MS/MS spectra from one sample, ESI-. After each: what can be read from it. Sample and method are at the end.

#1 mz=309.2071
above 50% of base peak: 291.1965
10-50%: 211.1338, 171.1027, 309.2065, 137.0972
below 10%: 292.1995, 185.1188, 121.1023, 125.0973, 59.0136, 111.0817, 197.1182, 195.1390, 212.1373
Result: The ion is C18H29O4-. Likely class: Fatty Acyls. (p = 1.00). Collision energy 27.5.
Annotated peaks: 59.0136 C2H3O2-; 111.0817 C7H11O-; 121.1023 C9H13-; 125.0973 C8H13O-; 137.0972 C9H13O-; 171.1027 C9H15O3-; 185.1188 C10H17O3-; 211.1338 C12H19O3- (C6H10O lost); 291.1965 C18H27O3- (H2O lost); 309.2065 C18H29O4- precursor

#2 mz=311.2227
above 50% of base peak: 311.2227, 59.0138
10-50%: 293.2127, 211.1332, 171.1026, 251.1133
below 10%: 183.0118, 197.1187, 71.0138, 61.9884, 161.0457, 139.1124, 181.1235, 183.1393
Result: The ion is C18H31O4-. (p = 1.00). Collision energy 27.5.
Annotated peaks: 59.0138 C2H3O2-; 71.0138 C3H3O2-; 139.1124 C9H15O-; 171.1026 C9H15O3-; 181.1235 C11H17O2-; 183.1393 C11H19O2-; 197.1187 C11H17O3-; 293.2127 C18H29O3- (H2O lost); 311.2227 C18H31O4- precursor

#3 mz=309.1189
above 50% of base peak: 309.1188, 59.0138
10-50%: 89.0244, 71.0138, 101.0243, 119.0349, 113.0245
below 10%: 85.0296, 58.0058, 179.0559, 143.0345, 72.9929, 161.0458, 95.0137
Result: The ion is C12H21O9-. (p = 1.00). Collision energy 27.5.
Annotated peaks: 59.0138 C2H3O2-; 71.0138 C3H3O2-; 85.0296 C4H5O2-; 89.0244 C3H5O3-; 101.0243 C4H5O3-; 113.0245 C5H5O3-; 119.0349 C4H7O4-; 309.1188 C12H21O9- precursor

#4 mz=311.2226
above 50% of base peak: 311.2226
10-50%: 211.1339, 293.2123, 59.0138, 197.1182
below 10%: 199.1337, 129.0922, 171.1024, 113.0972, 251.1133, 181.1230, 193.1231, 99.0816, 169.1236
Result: The ion is C18H31O4-. (p = 1.00). Collision energy 27.5.
Annotated peaks: 59.0138 C2H3O2-; 99.0816 C6H11O-; 113.0972 C7H13O-; 129.0922 C7H13O2-; 169.1236 C10H17O2-; 171.1024 C9H15O3-; 181.1230 C11H17O2-; 193.1231 C12H17O2-; 197.1182 C11H17O3-; 199.1337 C11H19O3-; 211.1339 C12H19O3-; 293.2123 C18H29O3- (H2O lost); 311.2226 C18H31O4- precursor

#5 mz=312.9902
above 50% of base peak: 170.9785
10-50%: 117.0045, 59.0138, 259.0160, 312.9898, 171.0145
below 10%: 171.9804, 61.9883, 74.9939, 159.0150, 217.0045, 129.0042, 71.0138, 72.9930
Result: No annotation. Collision energy 27.5.

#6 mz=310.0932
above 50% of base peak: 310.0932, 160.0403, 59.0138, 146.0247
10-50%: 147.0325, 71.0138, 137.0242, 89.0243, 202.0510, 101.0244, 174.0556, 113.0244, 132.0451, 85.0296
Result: C14H16NO7-; most likely C14H17NO7 as [M-H]-. No structure assigned. (p = 0.98). Collision energy 27.5.
Annotated peaks: 59.0138 C2H3O2-; 71.0138 C3H3O2-; 85.0296 C4H5O2-; 89.0243 C3H5O3-; 101.0244 C4H5O3-; 113.0244 C5H5O3-; 132.0451 C8H6NO-; 137.0242 C7H5O3-; 147.0325 C8H5NO2-•; 160.0403 C9H6NO2-; 174.0556 C10H8NO2-; 202.0510 C11H8NO3-; 310.0932 C14H16NO7- precursor

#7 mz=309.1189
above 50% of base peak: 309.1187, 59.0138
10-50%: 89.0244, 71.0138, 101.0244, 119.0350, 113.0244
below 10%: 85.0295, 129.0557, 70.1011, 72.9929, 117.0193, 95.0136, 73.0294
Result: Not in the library, but it fragments like Trehalose (OCC1OC(OC2OC(CO)C(O)C(O)C2O)C(O)C(O)C1O) offset by -31.9898 = -O2. That gives C12H22O9 ([M-H]-). Probably two oxygens fewer; the site is not known. Collision energy 27.5.
Annotated peaks: 59.0138 C2H3O2-; 71.0138 C3H3O2-; 72.9929 C2HO3-; 73.0294 C3H5O2-; 85.0295 C4H5O2-; 89.0244 C3H5O3-; 95.0136 C5H3O2-; 101.0244 C4H5O3-; 113.0244 C5H5O3-; 119.0350 C4H7O4-; 129.0557 C6H9O3-; 309.1187 C12H21O9- precursor

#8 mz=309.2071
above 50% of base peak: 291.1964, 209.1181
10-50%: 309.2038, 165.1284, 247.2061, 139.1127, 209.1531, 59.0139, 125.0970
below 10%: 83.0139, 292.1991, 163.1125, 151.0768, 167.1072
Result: The ion is C18H29O4-. Likely class: Fatty Acyls. (p = 1.00). Collision energy 27.5.
Annotated peaks: 59.0139 C2H3O2-; 83.0139 C4H3O2-; 125.0970 C8H13O-; 139.1127 C9H15O-; 151.0768 C9H11O2-; 163.1125 C11H15O-; 165.1284 C11H17O-; 167.1072 C10H15O2-; 209.1181 C12H17O3-; 291.1964 C18H27O3- (H2O lost)

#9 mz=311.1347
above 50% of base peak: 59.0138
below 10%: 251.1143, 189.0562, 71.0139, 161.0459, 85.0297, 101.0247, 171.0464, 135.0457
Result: The ion is C12H23O9-. (p = 1.00). Collision energy 27.5.
Annotated peaks: 59.0138 C2H3O2-; 251.1143 C10H19O7- (C2H4O2 lost)

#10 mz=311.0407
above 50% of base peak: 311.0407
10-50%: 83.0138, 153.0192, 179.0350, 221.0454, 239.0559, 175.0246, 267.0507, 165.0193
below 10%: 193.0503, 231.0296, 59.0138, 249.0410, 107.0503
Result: C13H11O9-; most likely C13H12O9 as [M-H]-. No structure assigned. (p = 0.97). Collision energy 27.5.
Annotated peaks: 59.0138 C2H3O2-; 83.0138 C4H3O2-; 107.0503 C7H7O-; 153.0192 C7H5O4-; 165.0193 C8H5O4-; 175.0246 C6H7O6-; 179.0350 C9H7O4-; 193.0503 C10H9O4-; 221.0454 C11H9O5- (C2H2O4 lost); 231.0296 C12H7O5- (CH4O4 lost); 239.0559 C11H11O6- (C2O3 lost); 249.0410 C12H9O6- (CH2O3 lost); 267.0507 C12H11O7- (CO2 lost); 311.0407 C13H11O9- precursor
Possible structures for C13H12O9 [M-H]- (probability): O=C1OC(C(O)CO)C(OC(=O)c2cc(O)ccc2O)C1=O (0.14); O=C1OC(C(O)COC(=O)c2ccc(O)c(O)c2)C(O)=C1O (0.06); O=C1OC(C(O)CO)C(OC(=O)c2cc(O)cc(O)c2)=C1O (in silico) (0.04); O=C1OC(C(O)CO)C(OC(=O)c2ccc(O)c(O)c2)C1=O (in silico) (0.03); not listed (0.73)

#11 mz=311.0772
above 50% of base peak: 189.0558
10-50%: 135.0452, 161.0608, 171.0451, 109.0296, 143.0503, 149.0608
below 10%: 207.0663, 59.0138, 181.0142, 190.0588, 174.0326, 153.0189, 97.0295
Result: C14H15O8-; most likely C14H16O8 as [M-H]-. No structure assigned. (p = 0.97). Collision energy 27.5.
Annotated peaks: 59.0138 C2H3O2-; 109.0296 C6H5O2-; 135.0452 C8H7O2-; 143.0503 C10H7O-; 149.0608 C9H9O2-; 153.0189 C7H5O4-; 161.0608 C10H9O2-; 171.0451 C11H7O2-; 181.0142 C8H5O5-; 189.0558 C11H9O3-; 207.0663 C11H11O4-

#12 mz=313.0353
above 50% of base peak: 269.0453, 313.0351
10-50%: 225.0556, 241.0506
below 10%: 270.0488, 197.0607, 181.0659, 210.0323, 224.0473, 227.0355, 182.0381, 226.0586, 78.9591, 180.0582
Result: C16H9O7-; most likely C16H10O7 as [M-H]-. No structure assigned. (p = 0.97). Collision energy 27.5.
Annotated peaks: 181.0659 C13H9O-; 197.0607 C13H9O2-; 225.0556 C14H9O3- (C2O4 lost); 241.0506 C14H9O4- (C2O3 lost); 269.0453 C15H9O5- (CO2 lost); 313.0351 C16H9O7- precursor

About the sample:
Species named by the depositors: Pleuropterus multiflorus
MS platform: Q Exactive
Dataset: Reference metabolome of Pleuropterus multiflorus, several tissues, redundant spectra removed
